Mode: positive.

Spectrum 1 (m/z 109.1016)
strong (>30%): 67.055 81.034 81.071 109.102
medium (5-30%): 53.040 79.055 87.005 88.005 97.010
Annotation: The ion is C8H13+. Retention time: 16.5 min.
Assigned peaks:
  53.040 = C4H5+
  67.055 = C5H7+
  79.055 = C6H7+
  81.071 = C6H9+
  109.102 = C8H13+ precursor

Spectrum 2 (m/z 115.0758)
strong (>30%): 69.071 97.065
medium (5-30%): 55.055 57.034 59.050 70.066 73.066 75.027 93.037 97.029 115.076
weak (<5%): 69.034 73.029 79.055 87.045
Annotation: The ion is C6H11O2+. Likely class: Lactones. Retention time: 16.3 min.
Assigned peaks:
  55.055 = C4H7+
  57.034 = C3H5O+
  59.050 = C3H7O+
  69.071 = C5H9+
  73.066 = C4H9O+
  97.065 = C6H9O+
  115.076 = C6H11O2+ precursor

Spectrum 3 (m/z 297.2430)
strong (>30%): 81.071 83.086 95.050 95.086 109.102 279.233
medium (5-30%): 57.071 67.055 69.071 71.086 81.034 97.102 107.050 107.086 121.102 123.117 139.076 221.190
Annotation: The ion is C18H33O3+. Retention time: 16.5 min.
Assigned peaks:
  57.071 = C4H9+
  67.055 = C5H7+
  69.071 = C5H9+
  71.086 = C5H11+
  81.034 = C5H5O+
  81.071 = C6H9+
  83.086 = C6H11+
  95.050 = C6H7O+
  95.086 = C7H11+
  97.102 = C7H13+
  107.050 = C7H7O+
  107.086 = C8H11+
  109.102 = C8H13+
  121.102 = C9H13+
  123.117 = C9H15+
  139.076 = C8H11O2+
  221.190 = C15H25O+
  279.233 = C18H31O2+

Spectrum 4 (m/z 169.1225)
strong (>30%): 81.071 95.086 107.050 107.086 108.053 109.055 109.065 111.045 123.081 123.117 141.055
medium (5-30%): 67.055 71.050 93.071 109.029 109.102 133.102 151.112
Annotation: C10H17O2+; most likely C10H16O2 as [M+H]+. No structure assigned. Retention time: 16.4 min.
Assigned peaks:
  67.055 = C5H7+
  71.050 = C4H7O+
  81.071 = C6H9+
  93.071 = C7H9+
  95.086 = C7H11+
  107.050 = C7H7O+
  107.086 = C8H11+
  109.065 = C7H9O+
  109.102 = C8H13+
  111.045 = C6H7O2+
  123.081 = C8H11O+
  123.117 = C9H15+
  133.102 = C10H13+
  151.112 = C10H15O+
Ranked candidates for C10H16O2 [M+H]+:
  diosphenol, CC1=C(O)C(=O)C(C(C)C)CC1 (11%)
  Geranic acid, CC(C)=CCCC(C)=CC(=O)O (5%)
  Massoia lactone, CCCCCC1CC=CC(=O)O1 (4%)
  not listed (80%)

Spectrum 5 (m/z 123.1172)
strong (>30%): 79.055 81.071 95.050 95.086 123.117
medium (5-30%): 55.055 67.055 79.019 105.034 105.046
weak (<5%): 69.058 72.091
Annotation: The ion is C9H15+. Retention time: 16.3 min.
Assigned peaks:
  55.055 = C4H7+
  67.055 = C5H7+
  79.055 = C6H7+
  81.071 = C6H9+
  95.086 = C7H11+
  123.117 = C9H15+ precursor

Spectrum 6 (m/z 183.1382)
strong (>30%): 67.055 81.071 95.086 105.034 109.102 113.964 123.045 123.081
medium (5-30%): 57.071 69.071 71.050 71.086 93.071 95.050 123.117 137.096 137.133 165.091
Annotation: The ion is C11H19O2+. Retention time: 16.4 min.
Assigned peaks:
  57.071 = C4H9+
  67.055 = C5H7+
  69.071 = C5H9+
  71.050 = C4H7O+
  71.086 = C5H11+
  81.071 = C6H9+
  93.071 = C7H9+
  95.050 = C6H7O+
  95.086 = C7H11+
  109.102 = C8H13+
  123.081 = C8H11O+
  123.117 = C9H15+
  137.096 = C9H13O+
  137.133 = C10H17+

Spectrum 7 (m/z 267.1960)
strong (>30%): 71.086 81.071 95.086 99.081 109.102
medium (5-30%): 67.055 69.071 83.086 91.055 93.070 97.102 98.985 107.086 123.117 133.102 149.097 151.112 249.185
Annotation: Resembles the [M+H]+ spectrum of FA 18:2;O (m/z 297.2424); the precursor differs by -C2H6. That gives C16H26O3 ([M+H]+). The scaffold is a hypothesis. Retention time: 16.4 min.
Assigned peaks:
  67.055 = C5H7+
  69.071 = C5H9+
  71.086 = C5H11+
  81.071 = C6H9+
  83.086 = C6H11+
  91.055 = C7H7+
  93.070 = C7H9+
  95.086 = C7H11+
  97.102 = C7H13+
  99.081 = C6H11O+
  107.086 = C8H11+
  109.102 = C8H13+
  123.117 = C9H15+
  133.102 = C10H13+
  151.112 = C10H15O+
  249.185 = C16H25O2+

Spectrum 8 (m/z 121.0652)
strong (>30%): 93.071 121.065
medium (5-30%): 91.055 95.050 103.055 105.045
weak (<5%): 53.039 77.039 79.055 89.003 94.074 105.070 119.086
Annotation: The ion is C8H9O+. Retention time: 16.4 min.
Assigned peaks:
  53.039 = C4H5+
  77.039 = C6H5+
  79.055 = C6H7+
  91.055 = C7H7+
  93.071 = C7H9+
  95.050 = C6H7O+
  103.055 = C8H7+
  121.065 = C8H9O+ precursor

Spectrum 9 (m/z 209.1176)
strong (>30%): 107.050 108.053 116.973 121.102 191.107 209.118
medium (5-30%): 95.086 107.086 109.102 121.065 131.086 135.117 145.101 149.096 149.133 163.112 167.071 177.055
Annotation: C12H17O3+; most likely C12H16O3 as [M+H]+. No structure assigned. Retention time: 16.4 min.
Assigned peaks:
  95.086 = C7H11+
  107.050 = C7H7O+
  107.086 = C8H11+
  109.102 = C8H13+
  121.065 = C8H9O+
  121.102 = C9H13+
  131.086 = C10H11+
  135.117 = C10H15+
  145.101 = C11H13+
  149.096 = C10H13O+
  163.112 = C11H15O+
  167.071 = C9H11O3+
  191.107 = C12H15O2+
  209.118 = C12H17O3+ precursor

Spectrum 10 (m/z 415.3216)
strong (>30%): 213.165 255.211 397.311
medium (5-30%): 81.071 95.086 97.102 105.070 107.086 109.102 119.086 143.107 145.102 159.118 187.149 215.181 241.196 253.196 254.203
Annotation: The ion is C27H43O3+. Retention time: 16.5 min.
Assigned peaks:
  81.071 = C6H9+
  95.086 = C7H11+
  97.102 = C7H13+
  105.070 = C8H9+
  107.086 = C8H11+
  109.102 = C8H13+
  119.086 = C9H11+
  143.107 = C8H15O2+
  145.102 = C11H13+
  159.118 = C12H15+
  187.149 = C14H19+
  213.165 = C16H21+
  215.181 = C16H23+
  241.196 = C18H25+
  253.196 = C19H25+
  254.203 = C19H26+•
  255.211 = C19H27+
  397.311 = C27H41O2+

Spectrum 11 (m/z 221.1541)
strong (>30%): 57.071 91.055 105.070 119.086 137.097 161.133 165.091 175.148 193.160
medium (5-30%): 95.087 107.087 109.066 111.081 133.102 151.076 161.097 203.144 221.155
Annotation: The ion is C14H21O2+. Retention time: 16.5 min.
Assigned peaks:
  57.071 = C4H9+
  91.055 = C7H7+
  95.087 = C7H11+
  105.070 = C8H9+
  107.087 = C8H11+
  109.066 = C7H9O+
  111.081 = C7H11O+
  119.086 = C9H11+
  133.102 = C10H13+
  137.097 = C9H13O+
  151.076 = C9H11O2+
  161.097 = C11H13O+
  161.133 = C12H17+
  165.091 = C10H13O2+
  175.148 = C13H19+
  193.160 = C13H21O+
  203.144 = C14H19O+
  221.155 = C14H21O2+ precursor

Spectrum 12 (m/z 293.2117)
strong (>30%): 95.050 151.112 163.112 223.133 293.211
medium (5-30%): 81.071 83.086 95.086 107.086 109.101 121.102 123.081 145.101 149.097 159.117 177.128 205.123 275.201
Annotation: The ion is C18H29O3+. Retention time: 16.5 min.
Assigned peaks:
  81.071 = C6H9+
  83.086 = C6H11+
  95.050 = C6H7O+
  95.086 = C7H11+
  107.086 = C8H11+
  109.101 = C8H13+
  121.102 = C9H13+
  123.081 = C8H11O+
  145.101 = C11H13+
  149.097 = C10H13O+
  151.112 = C10H15O+
  159.117 = C12H15+
  163.112 = C11H15O+
  177.128 = C12H17O+
  205.123 = C13H17O2+
  223.133 = C13H19O3+
  275.201 = C18H27O2+
  293.211 = C18H29O3+ precursor

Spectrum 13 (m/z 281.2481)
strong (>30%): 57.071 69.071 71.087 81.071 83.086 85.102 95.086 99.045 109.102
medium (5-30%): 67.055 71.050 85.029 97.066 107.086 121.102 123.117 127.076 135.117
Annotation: The ion is C18H33O2+. Retention time: 16.4 min.
Assigned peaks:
  57.071 = C4H9+
  67.055 = C5H7+
  69.071 = C5H9+
  71.050 = C4H7O+
  71.087 = C5H11+
  81.071 = C6H9+
  83.086 = C6H11+
  85.029 = C4H5O2+
  85.102 = C6H13+
  95.086 = C7H11+
  97.066 = C6H9O+
  99.045 = C5H7O2+
  107.086 = C8H11+
  109.102 = C8H13+
  121.102 = C9H13+
  123.117 = C9H15+
  127.076 = C7H11O2+
  135.117 = C10H15+
Ranked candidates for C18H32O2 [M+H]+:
  octadec-9-ene-2,5-dione, CCCCCCCCC=CCCCC(=O)CCC(C)=O (6%)
  not listed (94%)

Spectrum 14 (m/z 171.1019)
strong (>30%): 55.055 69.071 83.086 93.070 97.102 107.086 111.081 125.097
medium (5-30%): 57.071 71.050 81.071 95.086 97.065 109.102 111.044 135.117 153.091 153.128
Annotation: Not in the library, but it fragments like 6-[(2Z)-pent-2-en-1-yl]oxan-2-one (CCC=CCC1CCCC(=O)O1) offset by +1.9793 = +O -CH2. So [M+H]+ of C9H14O3. The scaffold is a hypothesis. Retention time: 16.4 min.
Assigned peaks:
  55.055 = C4H7+
  69.071 = C5H9+
  71.050 = C4H7O+
  81.071 = C6H9+
  83.086 = C6H11+
  93.070 = C7H9+
  95.086 = C7H11+
  97.065 = C6H9O+
  97.102 = C7H13+
  107.086 = C8H11+
  109.102 = C8H13+
  111.044 = C6H7O2+
  111.081 = C7H11O+
  125.097 = C8H13O+
  153.091 = C9H13O2+

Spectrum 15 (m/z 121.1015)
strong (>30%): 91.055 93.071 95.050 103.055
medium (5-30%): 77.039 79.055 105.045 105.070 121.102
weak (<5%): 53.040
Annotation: The ion is C9H13+. Retention time: 16.5 min.
Assigned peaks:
  77.039 = C6H5+
  79.055 = C6H7+
  91.055 = C7H7+
  93.071 = C7H9+
  105.070 = C8H9+
  121.102 = C9H13+ precursor
Ranked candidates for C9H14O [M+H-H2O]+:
  2-methylocta-3,5,7-trien-2-ol, C=CC=CC=CC(C)(C)O (6%)
  nona-3,5,7-trien-2-ol, CC=CC=CC=CC(C)O (6%)
  2,6-dimethylhept-5-en-3-yn-2-ol, CC(C)=CC#CC(C)(C)O (4%)
  not listed (84%)

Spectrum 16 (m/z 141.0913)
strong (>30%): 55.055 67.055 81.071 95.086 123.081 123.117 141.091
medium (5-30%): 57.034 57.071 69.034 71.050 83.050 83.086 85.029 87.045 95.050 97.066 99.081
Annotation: The ion is C8H13O2+. Retention time: 16.3 min.
Assigned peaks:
  55.055 = C4H7+
  57.034 = C3H5O+
  57.071 = C4H9+
  67.055 = C5H7+
  69.034 = C4H5O+
  71.050 = C4H7O+
  81.071 = C6H9+
  83.050 = C5H7O+
  83.086 = C6H11+
  85.029 = C4H5O2+
  87.045 = C4H7O2+
  95.050 = C6H7O+
  95.086 = C7H11+
  97.066 = C6H9O+
  99.081 = C6H11O+
  123.081 = C8H11O+
  141.091 = C8H13O2+ precursor

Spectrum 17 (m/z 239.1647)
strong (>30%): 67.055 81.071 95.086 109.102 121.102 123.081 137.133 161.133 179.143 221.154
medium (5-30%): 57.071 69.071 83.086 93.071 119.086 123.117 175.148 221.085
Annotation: The ion is C14H23O3+. Retention time: 16.4 min.
Assigned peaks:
  57.071 = C4H9+
  67.055 = C5H7+
  69.071 = C5H9+
  81.071 = C6H9+
  83.086 = C6H11+
  93.071 = C7H9+
  95.086 = C7H11+
  109.102 = C8H13+
  119.086 = C9H11+
  121.102 = C9H13+
  123.081 = C8H11O+
  123.117 = C9H15+
  137.133 = C10H17+
  161.133 = C12H17+
  175.148 = C13H19+
  179.143 = C12H19O+
  221.154 = C14H21O2+

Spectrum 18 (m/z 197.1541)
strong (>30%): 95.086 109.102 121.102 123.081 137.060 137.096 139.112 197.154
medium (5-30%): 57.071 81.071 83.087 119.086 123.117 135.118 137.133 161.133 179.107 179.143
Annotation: The ion is C12H21O2+. Retention time: 16.3 min.
Assigned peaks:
  57.071 = C4H9+
  81.071 = C6H9+
  83.087 = C6H11+
  95.086 = C7H11+
  109.102 = C8H13+
  119.086 = C9H11+
  121.102 = C9H13+
  123.081 = C8H11O+
  123.117 = C9H15+
  135.118 = C10H15+
  137.096 = C9H13O+
  137.133 = C10H17+
  139.112 = C9H15O+
  161.133 = C12H17+
  179.143 = C12H19O+
  197.154 = C12H21O2+ precursor

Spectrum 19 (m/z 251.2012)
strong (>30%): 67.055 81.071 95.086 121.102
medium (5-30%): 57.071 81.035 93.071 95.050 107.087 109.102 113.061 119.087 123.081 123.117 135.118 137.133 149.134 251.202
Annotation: C16H27O2+; most likely C16H26O2 as [M+H]+. No structure assigned. Retention time: 16.3 min.
Assigned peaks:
  57.071 = C4H9+
  67.055 = C5H7+
  81.035 = C5H5O+
  81.071 = C6H9+
  93.071 = C7H9+
  95.050 = C6H7O+
  95.086 = C7H11+
  107.087 = C8H11+
  109.102 = C8H13+
  113.061 = C6H9O2+
  119.087 = C9H11+
  121.102 = C9H13+
  123.081 = C8H11O+
  123.117 = C9H15+
  135.118 = C10H15+
  137.133 = C10H17+
  149.134 = C11H17+
  251.202 = C16H27O2+ precursor

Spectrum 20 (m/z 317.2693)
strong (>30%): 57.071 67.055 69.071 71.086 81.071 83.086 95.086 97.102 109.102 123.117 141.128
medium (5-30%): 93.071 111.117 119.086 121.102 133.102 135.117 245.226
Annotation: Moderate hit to 9,10-Dihydroxystearic acid, CCCCCCCCC(O)C(O)CCCCCCCC(=O)O; C18H36O4 as [M+H]+. The formula is firmer than the structure. Branching and double-bond position are not determined by this spectrum. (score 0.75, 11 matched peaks). Retention time: 16.5 min.
Assigned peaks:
  57.071 = C4H9+
  67.055 = C5H7+
  69.071 = C5H9+
  71.086 = C5H11+
  81.071 = C6H9+
  83.086 = C6H11+
  95.086 = C7H11+
  97.102 = C7H13+
  109.102 = C8H13+

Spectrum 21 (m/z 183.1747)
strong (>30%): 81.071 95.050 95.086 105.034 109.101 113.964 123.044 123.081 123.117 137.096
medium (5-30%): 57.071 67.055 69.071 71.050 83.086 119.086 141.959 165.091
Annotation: C12H23O+; most likely C12H22O as [M+H]+. No structure assigned. Retention time: 16.5 min.
Assigned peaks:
  57.071 = C4H9+
  67.055 = C5H7+
  69.071 = C5H9+
  71.050 = C4H7O+
  81.071 = C6H9+
  83.086 = C6H11+
  95.086 = C7H11+
  109.101 = C8H13+
  123.117 = C9H15+

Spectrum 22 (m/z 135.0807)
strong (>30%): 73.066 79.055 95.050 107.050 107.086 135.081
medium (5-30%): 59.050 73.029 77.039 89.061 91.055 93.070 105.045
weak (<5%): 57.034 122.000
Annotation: The ion is C9H11O+. Retention time: 16.4 min.
Assigned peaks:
  59.050 = C3H7O+
  77.039 = C6H5+
  79.055 = C6H7+
  91.055 = C7H7+
  93.070 = C7H9+
  95.050 = C6H7O+
  107.050 = C7H7O+
  107.086 = C8H11+
  135.081 = C9H11O+ precursor

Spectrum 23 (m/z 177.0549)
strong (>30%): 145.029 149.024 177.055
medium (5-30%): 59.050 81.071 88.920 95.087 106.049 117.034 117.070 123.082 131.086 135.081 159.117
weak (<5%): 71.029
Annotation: C10H9O3+; most likely C10H8O3 as [M+H]+. No structure assigned. Retention time: 16.5 min.
Assigned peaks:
  117.034 = C8H5O+
  145.029 = C9H5O2+
  149.024 = C8H5O3+
  177.055 = C10H9O3+ precursor

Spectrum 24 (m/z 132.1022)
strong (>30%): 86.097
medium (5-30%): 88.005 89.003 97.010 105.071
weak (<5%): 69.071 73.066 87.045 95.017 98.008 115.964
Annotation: C6H14NO2+; most likely C6H13NO2 as [M+H]+. No structure assigned. Likely class: Carboxylic acids and derivatives. Retention time: 16.5 min.
Assigned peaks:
  86.097 = C5H12N+
Ranked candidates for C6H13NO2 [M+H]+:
  Leucine, CC(C)CC(N)C(=O)O (13%)
  Isoleucine, CCC(C)C(N)C(=O)O (6%)
  Norleucine, CCCCC(N)C(=O)O (4%)
  not listed (77%)

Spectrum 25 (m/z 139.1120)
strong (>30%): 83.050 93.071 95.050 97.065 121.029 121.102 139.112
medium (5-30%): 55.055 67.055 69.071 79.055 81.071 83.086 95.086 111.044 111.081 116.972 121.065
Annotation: The ion is C9H15O+. Retention time: 16.4 min.
Assigned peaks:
  55.055 = C4H7+
  67.055 = C5H7+
  69.071 = C5H9+
  79.055 = C6H7+
  81.071 = C6H9+
  83.050 = C5H7O+
  83.086 = C6H11+
  93.071 = C7H9+
  95.050 = C6H7O+
  95.086 = C7H11+
  97.065 = C6H9O+
  111.081 = C7H11O+
  121.102 = C9H13+
  139.112 = C9H15O+ precursor

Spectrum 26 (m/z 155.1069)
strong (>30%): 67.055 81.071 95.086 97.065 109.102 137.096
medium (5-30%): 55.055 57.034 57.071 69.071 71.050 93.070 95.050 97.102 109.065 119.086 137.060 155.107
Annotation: C9H15O2+; most likely C9H14O2 as [M+H]+. No structure assigned. Retention time: 16.5 min.
Assigned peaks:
  55.055 = C4H7+
  57.034 = C3H5O+
  57.071 = C4H9+
  67.055 = C5H7+
  69.071 = C5H9+
  71.050 = C4H7O+
  81.071 = C6H9+
  93.070 = C7H9+
  95.050 = C6H7O+
  95.086 = C7H11+
  97.065 = C6H9O+
  97.102 = C7H13+
  109.065 = C7H9O+
  109.102 = C8H13+
  119.086 = C9H11+
  137.096 = C9H13O+
  155.107 = C9H15O2+ precursor
Ranked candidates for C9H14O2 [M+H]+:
  5-pent-1-enyloxolan-2-one, CCCC=CC1CCC(=O)O1 (21%)
  not listed (79%)

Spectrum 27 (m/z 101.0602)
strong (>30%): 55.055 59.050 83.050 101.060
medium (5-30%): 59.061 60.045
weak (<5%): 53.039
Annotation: The ion is C5H9O2+. Likely class: Lactones. Retention time: 16.5 min.
Assigned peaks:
  55.055 = C4H7+
  59.050 = C3H7O+
  83.050 = C5H7O+
  101.060 = C5H9O2+ precursor

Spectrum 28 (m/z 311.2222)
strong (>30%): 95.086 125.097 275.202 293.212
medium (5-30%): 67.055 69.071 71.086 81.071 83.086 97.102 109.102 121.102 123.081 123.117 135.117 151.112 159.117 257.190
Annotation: The ion is C18H31O4+. Retention time: 16.4 min.
Assigned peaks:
  67.055 = C5H7+
  69.071 = C5H9+
  71.086 = C5H11+
  81.071 = C6H9+
  83.086 = C6H11+
  95.086 = C7H11+
  97.102 = C7H13+
  109.102 = C8H13+
  121.102 = C9H13+
  123.081 = C8H11O+
  123.117 = C9H15+
  125.097 = C8H13O+
  135.117 = C10H15+
  151.112 = C10H15O+
  159.117 = C12H15+
  257.190 = C18H25O+
  275.202 = C18H27O2+
  293.212 = C18H29O3+

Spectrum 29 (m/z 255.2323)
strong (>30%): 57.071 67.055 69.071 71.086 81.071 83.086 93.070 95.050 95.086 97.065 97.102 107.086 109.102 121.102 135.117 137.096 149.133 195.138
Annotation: The ion is C16H31O2+. Retention time: 16.3 min.
Assigned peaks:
  57.071 = C4H9+
  67.055 = C5H7+
  69.071 = C5H9+
  71.086 = C5H11+
  81.071 = C6H9+
  83.086 = C6H11+
  93.070 = C7H9+
  95.050 = C6H7O+
  95.086 = C7H11+
  97.065 = C6H9O+
  97.102 = C7H13+
  107.086 = C8H11+
  109.102 = C8H13+
  121.102 = C9H13+
  135.117 = C10H15+
  137.096 = C9H13O+

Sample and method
Source: Mus musculus
Mass spectrometer: Q-Exactive
Preparation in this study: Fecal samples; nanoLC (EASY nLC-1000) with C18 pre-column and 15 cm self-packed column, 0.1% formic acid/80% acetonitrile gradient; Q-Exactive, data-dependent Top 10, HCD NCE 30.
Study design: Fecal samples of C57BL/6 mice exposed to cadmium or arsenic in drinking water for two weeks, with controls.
Sample: strain: C57BL/6; medium: drinking water; time: 2 weeks exposure; method: nanoLC Q-Exactive positive DDA; material: feces
Study: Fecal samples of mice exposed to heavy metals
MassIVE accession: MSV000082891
